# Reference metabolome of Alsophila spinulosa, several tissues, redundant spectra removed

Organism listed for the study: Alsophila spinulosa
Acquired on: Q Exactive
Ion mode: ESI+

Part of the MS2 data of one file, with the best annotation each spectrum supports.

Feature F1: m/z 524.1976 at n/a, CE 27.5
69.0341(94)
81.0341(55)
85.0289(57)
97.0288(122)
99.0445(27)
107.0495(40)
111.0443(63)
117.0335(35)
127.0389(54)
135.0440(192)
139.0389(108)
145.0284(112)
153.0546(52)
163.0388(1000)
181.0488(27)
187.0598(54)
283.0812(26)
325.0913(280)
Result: C21H34NO14+; most likely C21H30O14 as [M+NH4]+. No structure assigned.
Fragment ions: 69.0341 C4H5O+ | 81.0341 C5H5O+ | 85.0289 C4H5O2+ | 97.0288 C5H5O2+ | 107.0495 C7H7O+ | 111.0443 C6H7O2+ | 127.0389 C6H7O3+ | 135.0440 C8H7O2+ | 139.0389 C7H7O3+ | 145.0284 C9H5O2+ | 153.0546 C8H9O3+ | 163.0388 C9H7O3+ | 187.0598 C8H11O5+

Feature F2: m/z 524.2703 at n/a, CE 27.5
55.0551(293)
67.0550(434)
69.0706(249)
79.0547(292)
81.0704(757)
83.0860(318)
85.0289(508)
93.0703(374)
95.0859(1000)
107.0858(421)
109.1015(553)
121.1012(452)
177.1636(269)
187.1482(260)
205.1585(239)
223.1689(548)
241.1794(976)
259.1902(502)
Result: C23H42NO12+; most likely C23H38O12 as [M+NH4]+. No structure assigned.
Fragment ions: 55.0551 C4H7+ | 67.0550 C5H7+ | 69.0706 C5H9+ | 79.0547 C6H7+ | 81.0704 C6H9+ | 83.0860 C6H11+ | 85.0289 C4H5O2+ | 93.0703 C7H9+ | 95.0859 C7H11+ | 107.0858 C8H11+ | 109.1015 C8H13+ | 121.1012 C9H13+ | 177.1636 C13H21+ | 187.1482 C14H19+ | 205.1585 C14H21O+ | 223.1689 C14H23O2+ | 241.1794 C14H25O3+ | 259.1902 C14H27O4+

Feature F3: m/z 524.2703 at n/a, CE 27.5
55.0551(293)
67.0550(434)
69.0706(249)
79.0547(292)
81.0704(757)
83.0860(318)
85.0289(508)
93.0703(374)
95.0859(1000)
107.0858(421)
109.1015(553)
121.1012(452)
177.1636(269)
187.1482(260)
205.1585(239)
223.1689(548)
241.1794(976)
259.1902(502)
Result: C23H42NO12+; most likely C23H38O12 as [M+NH4]+. No structure assigned.
Fragment ions: 55.0551 C4H7+ | 67.0550 C5H7+ | 69.0706 C5H9+ | 79.0547 C6H7+ | 81.0704 C6H9+ | 83.0860 C6H11+ | 85.0289 C4H5O2+ | 93.0703 C7H9+ | 95.0859 C7H11+ | 107.0858 C8H11+ | 109.1015 C8H13+ | 121.1012 C9H13+ | 177.1636 C13H21+ | 187.1482 C14H19+ | 205.1585 C14H21O+ | 223.1689 C14H23O2+ | 241.1794 C14H25O3+ | 259.1902 C14H27O4+

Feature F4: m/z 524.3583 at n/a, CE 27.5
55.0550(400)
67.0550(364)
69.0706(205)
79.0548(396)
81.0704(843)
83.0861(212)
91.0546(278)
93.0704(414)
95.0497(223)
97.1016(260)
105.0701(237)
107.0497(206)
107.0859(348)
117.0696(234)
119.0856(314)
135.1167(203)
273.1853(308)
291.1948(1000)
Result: C29H50NO7+; most likely C29H46O7 as [M+NH4]+. No structure assigned.
Fragment ions: 55.0550 C4H7+ | 67.0550 C5H7+ | 69.0706 C5H9+ | 79.0548 C6H7+ | 81.0704 C6H9+ | 83.0861 C6H11+ | 91.0546 C7H7+ | 93.0704 C7H9+ | 95.0497 C6H7O+ | 97.1016 C7H13+ | 105.0701 C8H9+ | 107.0497 C7H7O+ | 107.0859 C8H11+ | 117.0696 C9H9+ | 119.0856 C9H11+ | 135.1167 C10H15+ | 273.1853 C18H25O2+ | 291.1948 C18H27O3+

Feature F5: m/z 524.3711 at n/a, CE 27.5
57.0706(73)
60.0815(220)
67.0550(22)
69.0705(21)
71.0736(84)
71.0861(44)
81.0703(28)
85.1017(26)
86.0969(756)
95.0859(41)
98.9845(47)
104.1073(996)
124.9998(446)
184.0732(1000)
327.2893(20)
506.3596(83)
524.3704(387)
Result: Lipid: LPC 18:0 (C26H54NO7P, [M+H]+).
Fragment ions: 57.0706 C4H9+ | 60.0815 C3H10N+ | 71.0861 C5H11+ | 86.0969 C5H12N+ | 95.0859 C7H11+ | 98.9845 H4O4P+ | 104.1073 C5H14NO+ | 124.9998 C2H6O4P+ | 184.0732 C5H15NO4P+ | 506.3596 C26H53NO6P+ loss of H2O | 524.3704 C26H55NO7P+ (precursor)

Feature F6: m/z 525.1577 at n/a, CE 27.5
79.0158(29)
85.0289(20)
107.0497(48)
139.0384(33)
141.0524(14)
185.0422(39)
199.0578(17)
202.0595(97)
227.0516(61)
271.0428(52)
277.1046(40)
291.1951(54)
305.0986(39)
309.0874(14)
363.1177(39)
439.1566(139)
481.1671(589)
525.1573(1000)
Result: C22H30NaO13+; most likely C22H30O13 as [M+Na]+. No structure assigned.
Fragment ions: 79.0158 C3H4NaO+ | 107.0497 C7H7O+ | 139.0384 C7H7O3+ | 185.0422 C6H10NaO5+ | 202.0595 C10H11NaO3+• | 271.0428 C9H12NaO8+ | 277.1046 C13H18NaO5+ | 291.1951 C18H27O3+ | 439.1566 C19H28NaO10+ loss of C3H2O3 | 481.1671 C21H30NaO11+ loss of CO2 | 525.1573 C22H30NaO13+ (precursor)
Possible structures for C22H30O13 [M+Na]+ (probability): 10% COc1cc(C=CCO)ccc1OC(CO)COC1OC(COC(=O)CC(=O)O)C(O)C(O)C1O (in silico) | 90% something else

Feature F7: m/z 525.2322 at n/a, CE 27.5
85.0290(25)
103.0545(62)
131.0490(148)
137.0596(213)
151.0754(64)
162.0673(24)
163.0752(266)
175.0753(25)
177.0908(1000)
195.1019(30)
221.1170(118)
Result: Composition C26H37O11+; not identified further.
Fragment ions: 103.0545 C8H7+ | 131.0490 C9H7O+ | 137.0596 C8H9O2+ | 151.0754 C9H11O2+ | 163.0752 C10H11O2+ | 177.0908 C11H13O2+ | 221.1170 C13H17O3+

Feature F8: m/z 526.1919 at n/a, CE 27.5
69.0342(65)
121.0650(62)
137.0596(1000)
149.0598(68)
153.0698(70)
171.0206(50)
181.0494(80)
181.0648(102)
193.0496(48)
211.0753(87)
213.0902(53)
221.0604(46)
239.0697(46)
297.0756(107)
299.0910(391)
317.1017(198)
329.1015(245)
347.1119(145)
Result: C24H32NO12+; most likely C24H28O12 as [M+NH4]+. No structure assigned.
Fragment ions: 69.0342 C4H5O+ | 121.0650 C8H9O+ | 137.0596 C8H9O2+ | 149.0598 C9H9O2+ | 153.0698 C12H9+ | 181.0494 C9H9O4+ | 181.0648 C13H9O+ | 193.0496 C10H9O4+ | 211.0753 C14H11O2+ | 213.0902 C14H13O2+ | 221.0604 C15H9O2+ | 239.0697 C15H11O3+ | 299.0910 C17H15O5+ | 317.1017 C17H17O6+ | 329.1015 C18H17O6+ | 347.1119 C18H19O7+

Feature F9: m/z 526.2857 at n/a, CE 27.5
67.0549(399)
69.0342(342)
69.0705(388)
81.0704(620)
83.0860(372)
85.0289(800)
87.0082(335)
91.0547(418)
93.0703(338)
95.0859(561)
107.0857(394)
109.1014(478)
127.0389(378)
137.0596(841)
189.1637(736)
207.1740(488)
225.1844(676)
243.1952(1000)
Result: C23H44NO12+; most likely C23H40O12 as [M+NH4]+. No structure assigned.
Fragment ions: 67.0549 C5H7+ | 69.0342 C4H5O+ | 69.0705 C5H9+ | 81.0704 C6H9+ | 83.0860 C6H11+ | 85.0289 C4H5O2+ | 87.0082 C3H3O3+ | 91.0547 C7H7+ | 93.0703 C7H9+ | 95.0859 C7H11+ | 107.0857 C8H11+ | 109.1014 C8H13+ | 127.0389 C6H7O3+ | 137.0596 C8H9O2+ | 189.1637 C14H21+ | 207.1740 C14H23O+ | 225.1844 C14H25O2+ | 243.1952 C14H27O3+

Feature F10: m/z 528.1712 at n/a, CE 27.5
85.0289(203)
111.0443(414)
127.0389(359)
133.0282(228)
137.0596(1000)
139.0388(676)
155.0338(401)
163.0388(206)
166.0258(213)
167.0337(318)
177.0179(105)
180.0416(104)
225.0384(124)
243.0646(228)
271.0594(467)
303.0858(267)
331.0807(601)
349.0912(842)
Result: Composition C23H30NO13+; not identified further.
Fragment ions: 85.0289 C4H5O2+ | 111.0443 C6H7O2+ | 127.0389 C6H7O3+ | 133.0282 C8H5O2+ | 137.0596 C8H9O2+ | 139.0388 C7H7O3+ | 155.0338 C7H7O4+ | 163.0388 C9H7O3+ | 166.0258 C8H6O4+• | 167.0337 C8H7O4+ | 177.0179 C9H5O4+ | 180.0416 C9H8O4+• | 243.0646 C14H11O4+ | 271.0594 C15H11O5+ | 303.0858 C16H15O6+ | 331.0807 C17H15O7+ | 349.0912 C17H17O8+

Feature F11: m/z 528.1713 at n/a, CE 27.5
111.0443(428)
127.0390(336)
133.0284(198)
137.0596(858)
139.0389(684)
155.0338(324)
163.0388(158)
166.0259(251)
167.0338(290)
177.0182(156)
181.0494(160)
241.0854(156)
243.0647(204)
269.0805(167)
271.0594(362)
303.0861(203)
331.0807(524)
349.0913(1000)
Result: C23H30NO13+; most likely C23H26O13 as [M+NH4]+. No structure assigned.
Fragment ions: 111.0443 C6H7O2+ | 127.0390 C6H7O3+ | 133.0284 C8H5O2+ | 137.0596 C8H9O2+ | 139.0389 C7H7O3+ | 155.0338 C7H7O4+ | 163.0388 C9H7O3+ | 166.0259 C8H6O4+• | 167.0338 C8H7O4+ | 177.0182 C9H5O4+ | 181.0494 C9H9O4+ | 241.0854 C15H13O3+ | 243.0647 C14H11O4+ | 269.0805 C16H13O4+ | 271.0594 C15H11O5+ | 303.0861 C16H15O6+ | 331.0807 C17H15O7+ | 349.0913 C17H17O8+

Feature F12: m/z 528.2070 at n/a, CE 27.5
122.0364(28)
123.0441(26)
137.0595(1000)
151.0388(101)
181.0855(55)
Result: C24H34NO12+; most likely C24H30O12 as [M+NH4]+. No structure assigned.
Fragment ions: 137.0595 C8H9O2+ | 151.0388 C8H7O3+ | 181.0855 C10H13O3+

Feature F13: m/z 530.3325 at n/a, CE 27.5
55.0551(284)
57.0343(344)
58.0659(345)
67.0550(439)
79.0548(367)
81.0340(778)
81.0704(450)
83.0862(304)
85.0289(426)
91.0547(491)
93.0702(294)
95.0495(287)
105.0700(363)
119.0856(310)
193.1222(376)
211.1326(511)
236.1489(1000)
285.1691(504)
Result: Composition C27H48NO9+; not identified further.
Fragment ions: 55.0551 C4H7+ | 57.0343 C3H5O+ | 67.0550 C5H7+ | 79.0548 C6H7+ | 81.0340 C5H5O+ | 81.0704 C6H9+ | 83.0862 C6H11+ | 85.0289 C4H5O2+ | 91.0547 C7H7+ | 93.0702 C7H9+ | 95.0495 C6H7O+ | 105.0700 C8H9+ | 119.0856 C9H11+ | 193.1222 C12H17O2+ | 211.1326 C12H19O3+ | 236.1489 C10H22NO5+ | 285.1691 C15H25O5+

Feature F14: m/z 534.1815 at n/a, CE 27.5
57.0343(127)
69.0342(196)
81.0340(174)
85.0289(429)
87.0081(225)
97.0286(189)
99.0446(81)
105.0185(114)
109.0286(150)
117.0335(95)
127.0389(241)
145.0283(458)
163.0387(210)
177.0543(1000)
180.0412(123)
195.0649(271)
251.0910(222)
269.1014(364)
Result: C22H32NO14+; most likely C22H28O14 as [M+NH4]+. No structure assigned.
Fragment ions: 57.0343 C3H5O+ | 69.0342 C4H5O+ | 81.0340 C5H5O+ | 85.0289 C4H5O2+ | 87.0081 C3H3O3+ | 97.0286 C5H5O2+ | 99.0446 C5H7O2+ | 105.0185 C3H5O4+ | 109.0286 C6H5O2+ | 117.0335 C8H5O+ | 127.0389 C6H7O3+ | 145.0283 C9H5O2+ | 163.0387 C9H7O3+ | 177.0543 C10H9O3+ | 180.0412 C9H8O4+• | 195.0649 C10H11O4+ | 251.0910 C13H15O5+ | 269.1014 C13H17O6+

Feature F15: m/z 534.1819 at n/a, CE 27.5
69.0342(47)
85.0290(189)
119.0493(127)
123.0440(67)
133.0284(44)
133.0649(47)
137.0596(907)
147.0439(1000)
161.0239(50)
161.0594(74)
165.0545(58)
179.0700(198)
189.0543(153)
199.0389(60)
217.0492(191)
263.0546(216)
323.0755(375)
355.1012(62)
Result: C22H32NO14+; most likely C22H28O14 as [M+NH4]+. No structure assigned.
Fragment ions: 69.0342 C4H5O+ | 85.0290 C4H5O2+ | 119.0493 C8H7O+ | 123.0440 C7H7O2+ | 133.0284 C8H5O2+ | 133.0649 C9H9O+ | 137.0596 C8H9O2+ | 147.0439 C9H7O2+ | 161.0239 C9H5O3+ | 161.0594 C10H9O2+ | 165.0545 C9H9O3+ | 179.0700 C10H11O3+ | 189.0543 C11H9O3+ | 199.0389 C12H7O3+ | 217.0492 C12H9O4+ | 263.0546 C13H11O6+ | 323.0755 C15H15O8+

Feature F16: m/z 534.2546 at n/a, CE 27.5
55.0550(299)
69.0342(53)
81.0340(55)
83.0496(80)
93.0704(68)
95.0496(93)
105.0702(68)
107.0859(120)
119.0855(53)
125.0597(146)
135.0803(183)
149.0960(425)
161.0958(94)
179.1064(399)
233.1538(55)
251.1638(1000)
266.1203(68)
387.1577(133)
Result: C24H40NO12+; most likely C24H36O12 as [M+NH4]+. No structure assigned. Class: Prenol lipids.
Fragment ions: 55.0550 C4H7+ | 69.0342 C4H5O+ | 81.0340 C5H5O+ | 83.0496 C5H7O+ | 93.0704 C7H9+ | 95.0496 C6H7O+ | 105.0702 C8H9+ | 107.0859 C8H11+ | 119.0855 C9H11+ | 125.0597 C7H9O2+ | 135.0803 C9H11O+ | 149.0960 C10H13O+ | 161.0958 C11H13O+ | 179.1064 C11H15O2+ | 233.1538 C15H21O2+ | 251.1638 C15H23O3+

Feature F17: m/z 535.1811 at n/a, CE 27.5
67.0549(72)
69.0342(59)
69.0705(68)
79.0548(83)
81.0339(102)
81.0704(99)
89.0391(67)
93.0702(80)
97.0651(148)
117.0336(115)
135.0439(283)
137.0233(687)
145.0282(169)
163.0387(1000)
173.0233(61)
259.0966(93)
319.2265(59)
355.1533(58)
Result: Composition C26H31O12+; not identified further.
Fragment ions: 67.0549 C5H7+ | 69.0342 C4H5O+ | 69.0705 C5H9+ | 79.0548 C6H7+ | 81.0339 C5H5O+ | 81.0704 C6H9+ | 89.0391 C7H5+ | 93.0702 C7H9+ | 97.0651 C6H9O+ | 117.0336 C8H5O+ | 135.0439 C8H7O2+ | 137.0233 C7H5O3+ | 145.0282 C9H5O2+ | 163.0387 C9H7O3+ | 259.0966 C15H15O4+ | 355.1533 C21H23O5+

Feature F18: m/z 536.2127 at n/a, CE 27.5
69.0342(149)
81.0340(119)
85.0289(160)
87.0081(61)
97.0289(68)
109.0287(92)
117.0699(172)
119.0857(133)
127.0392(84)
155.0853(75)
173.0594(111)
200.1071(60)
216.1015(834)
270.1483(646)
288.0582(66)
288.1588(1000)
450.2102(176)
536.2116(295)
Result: Composition C26H34NO11+; not identified further.
Fragment ions: 69.0342 C4H5O+ | 81.0340 C5H5O+ | 85.0289 C4H5O2+ | 87.0081 C3H3O3+ | 97.0289 C5H5O2+ | 109.0287 C6H5O2+ | 117.0699 C9H9+ | 119.0857 C9H11+ | 127.0392 C6H7O3+ | 155.0853 C12H11+ | 173.0594 C11H9O2+ | 200.1071 C13H14NO+ | 216.1015 C13H14NO2+ | 270.1483 C17H20NO2+ | 288.1588 C17H22NO3+ | 536.2116 C26H34NO11+ (precursor)

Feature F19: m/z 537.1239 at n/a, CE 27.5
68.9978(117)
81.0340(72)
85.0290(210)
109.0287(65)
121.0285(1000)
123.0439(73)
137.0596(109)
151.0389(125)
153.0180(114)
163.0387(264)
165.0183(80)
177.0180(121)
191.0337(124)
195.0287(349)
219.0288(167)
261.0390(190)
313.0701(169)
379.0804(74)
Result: C24H25O14+; most likely C24H24O14 as [M+H]+. No structure assigned.
Fragment ions: 68.9978 C3HO2+ | 81.0340 C5H5O+ | 85.0290 C4H5O2+ | 109.0287 C6H5O2+ | 121.0285 C7H5O2+ | 123.0439 C7H7O2+ | 137.0596 C8H9O2+ | 151.0389 C8H7O3+ | 153.0180 C7H5O4+ | 163.0387 C9H7O3+ | 165.0183 C8H5O4+ | 177.0180 C9H5O4+ | 191.0337 C10H7O4+ | 195.0287 C9H7O5+ | 219.0288 C11H7O5+ | 261.0390 C13H9O6+ | 313.0701 C17H13O6+ | 379.0804 C21H15O7+

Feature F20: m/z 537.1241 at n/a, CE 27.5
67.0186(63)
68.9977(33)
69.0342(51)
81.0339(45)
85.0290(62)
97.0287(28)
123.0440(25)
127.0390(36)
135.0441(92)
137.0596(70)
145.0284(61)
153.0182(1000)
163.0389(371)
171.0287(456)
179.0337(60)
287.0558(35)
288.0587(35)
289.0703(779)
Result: Composition C24H25O14+; not identified further. Class: Flavonoids.
Fragment ions: 67.0186 C4H3O+ | 69.0342 C4H5O+ | 81.0339 C5H5O+ | 85.0290 C4H5O2+ | 135.0441 C8H7O2+ | 137.0596 C8H9O2+ | 145.0284 C9H5O2+ | 153.0182 C7H5O4+ | 163.0389 C9H7O3+ | 171.0287 C7H7O5+ | 179.0337 C9H7O4+ | 289.0703 C15H13O6+

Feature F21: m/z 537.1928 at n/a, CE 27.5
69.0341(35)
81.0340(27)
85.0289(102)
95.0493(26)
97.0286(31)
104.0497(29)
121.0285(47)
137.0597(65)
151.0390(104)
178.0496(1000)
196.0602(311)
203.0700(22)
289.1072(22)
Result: C21H33N2O14+; most likely C21H29NO14 as [M+NH4]+. No structure assigned.
Fragment ions: 85.0289 C4H5O2+ | 121.0285 C7H5O2+ | 137.0597 C8H9O2+ | 151.0390 C8H7O3+ | 178.0496 C9H8NO3+ | 196.0602 C9H10NO4+

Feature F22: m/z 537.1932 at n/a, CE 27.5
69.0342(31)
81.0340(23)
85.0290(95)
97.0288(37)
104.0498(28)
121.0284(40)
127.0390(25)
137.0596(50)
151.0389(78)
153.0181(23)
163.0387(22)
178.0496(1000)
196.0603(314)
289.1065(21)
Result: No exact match. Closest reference: Fructofuranosyl 6-O-(4-hydroxybenzoyl)-alpha-D-glucopyranoside, O=C(OCC1OC(OC2(CO)OC(CO)C(O)C2O)C(O)C(O)C1O)c1ccc(O)cc1 ([M+NH4]+ 480.1712), shifted by +57.0215 (+C2H3NO). (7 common, 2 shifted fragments) That gives C21H29NO14 ([M+NH4]+). The link is tentative.
Fragment ions: 69.0342 C4H5O+ | 81.0340 C5H5O+ | 85.0290 C4H5O2+ | 97.0288 C5H5O2+ | 121.0284 C7H5O2+ | 127.0390 C6H7O3+ | 178.0496 C9H8NO3+ | 196.0603 C9H10NO4+

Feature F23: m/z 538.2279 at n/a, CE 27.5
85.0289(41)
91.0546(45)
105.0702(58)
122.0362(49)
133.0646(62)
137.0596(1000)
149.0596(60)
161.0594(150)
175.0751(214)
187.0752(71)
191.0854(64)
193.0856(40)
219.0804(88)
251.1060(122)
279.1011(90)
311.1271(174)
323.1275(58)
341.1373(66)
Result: [M+NH4]+ of C26H32O11. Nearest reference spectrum Dehydrodiconiferyl alcohol 4-O-beta-D-glucopyranoside, COc1cc(C2Oc3c(OC)cc(C=CCO)cc3C2CO)ccc1OC1OC(CO)C(O)C(O)C1O; the fit is partial, so an isomer is as likely.
Fragment ions: 85.0289 C4H5O2+ | 133.0646 C9H9O+ | 137.0596 C8H9O2+ | 149.0596 C9H9O2+ | 161.0594 C10H9O2+ | 175.0751 C11H11O2+ | 187.0752 C12H11O2+ | 191.0854 C15H11+ | 193.0856 C11H13O3+ | 219.0804 C16H11O+ | 251.1060 C17H15O2+ | 279.1011 C18H15O3+ | 311.1271 C19H19O4+

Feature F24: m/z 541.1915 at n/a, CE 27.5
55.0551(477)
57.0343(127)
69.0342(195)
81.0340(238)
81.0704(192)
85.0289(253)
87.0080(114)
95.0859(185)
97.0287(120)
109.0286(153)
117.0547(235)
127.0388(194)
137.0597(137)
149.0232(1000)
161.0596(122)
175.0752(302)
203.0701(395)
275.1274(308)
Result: Composition C25H33O13+; not identified further.
Fragment ions: 55.0551 C4H7+ | 57.0343 C3H5O+ | 69.0342 C4H5O+ | 81.0340 C5H5O+ | 81.0704 C6H9+ | 85.0289 C4H5O2+ | 87.0080 C3H3O3+ | 95.0859 C7H11+ | 97.0287 C5H5O2+ | 109.0286 C6H5O2+ | 117.0547 C5H9O3+ | 127.0388 C6H7O3+ | 137.0597 C8H9O2+ | 149.0232 C8H5O3+ | 161.0596 C10H9O2+ | 175.0752 C11H11O2+ | 203.0701 C12H11O3+ | 275.1274 C16H19O4+

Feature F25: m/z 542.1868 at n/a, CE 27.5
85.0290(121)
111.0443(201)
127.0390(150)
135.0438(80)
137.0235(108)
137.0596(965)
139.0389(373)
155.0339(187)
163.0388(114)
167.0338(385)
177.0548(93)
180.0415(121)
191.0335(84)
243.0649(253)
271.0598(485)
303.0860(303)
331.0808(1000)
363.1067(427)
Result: C24H32NO13+; most likely C24H28O13 as [M+NH4]+. No structure assigned.
Fragment ions: 85.0290 C4H5O2+ | 111.0443 C6H7O2+ | 127.0390 C6H7O3+ | 135.0438 C8H7O2+ | 137.0235 C7H5O3+ | 137.0596 C8H9O2+ | 139.0389 C7H7O3+ | 155.0339 C7H7O4+ | 163.0388 C9H7O3+ | 167.0338 C8H7O4+ | 177.0548 C10H9O3+ | 180.0415 C9H8O4+• | 191.0335 C10H7O4+ | 243.0649 C14H11O4+ | 271.0598 C15H11O5+ | 303.0860 C16H15O6+ | 331.0808 C17H15O7+ | 363.1067 C18H19O8+

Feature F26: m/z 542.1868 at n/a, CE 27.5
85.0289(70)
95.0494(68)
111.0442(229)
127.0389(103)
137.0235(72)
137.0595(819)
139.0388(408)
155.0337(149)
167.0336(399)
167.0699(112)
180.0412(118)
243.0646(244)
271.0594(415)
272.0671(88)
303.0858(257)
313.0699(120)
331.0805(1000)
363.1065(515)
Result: C24H32NO13+; most likely C24H28O13 as [M+NH4]+. No structure assigned.
Fragment ions: 85.0289 C4H5O2+ | 95.0494 C6H7O+ | 111.0442 C6H7O2+ | 127.0389 C6H7O3+ | 137.0235 C7H5O3+ | 137.0595 C8H9O2+ | 139.0388 C7H7O3+ | 155.0337 C7H7O4+ | 167.0336 C8H7O4+ | 167.0699 C9H11O3+ | 180.0412 C9H8O4+• | 243.0646 C14H11O4+ | 271.0594 C15H11O5+ | 303.0858 C16H15O6+ | 331.0805 C17H15O7+ | 363.1065 C18H19O8+

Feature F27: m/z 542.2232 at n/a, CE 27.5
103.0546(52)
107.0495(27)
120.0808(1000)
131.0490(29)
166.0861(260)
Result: Tentative composition C25H36NO12+.
Fragment ions: 103.0546 C8H7+ | 120.0808 C8H10N+ | 166.0861 C9H12NO2+

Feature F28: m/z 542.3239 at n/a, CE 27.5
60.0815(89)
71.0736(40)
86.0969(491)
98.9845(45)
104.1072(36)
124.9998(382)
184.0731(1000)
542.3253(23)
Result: Lipid: LPC 20:5 (C28H48NO7P, [M+H]+). Double-bond position and branching are not determined.
Fragment ions: 60.0815 C3H10N+ | 86.0969 C5H12N+ | 98.9845 H4O4P+ | 124.9998 C2H6O4P+ | 184.0731 C5H15NO4P+ | 542.3253 C28H49NO7P+ (precursor)

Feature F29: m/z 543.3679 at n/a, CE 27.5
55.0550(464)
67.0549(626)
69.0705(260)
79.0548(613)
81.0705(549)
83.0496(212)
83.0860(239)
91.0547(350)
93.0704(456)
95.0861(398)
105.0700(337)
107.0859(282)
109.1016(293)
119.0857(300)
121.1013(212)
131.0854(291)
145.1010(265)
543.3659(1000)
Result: Composition C33H51O6+; not identified further.
Fragment ions: 55.0550 C4H7+ | 67.0549 C5H7+ | 69.0705 C5H9+ | 79.0548 C6H7+ | 81.0705 C6H9+ | 83.0496 C5H7O+ | 83.0860 C6H11+ | 91.0547 C7H7+ | 93.0704 C7H9+ | 95.0861 C7H11+ | 105.0700 C8H9+ | 107.0859 C8H11+ | 109.1016 C8H13+ | 119.0857 C9H11+ | 121.1013 C9H13+ | 131.0854 C10H11+ | 145.1010 C11H13+ | 543.3659 C33H51O6+ (precursor)
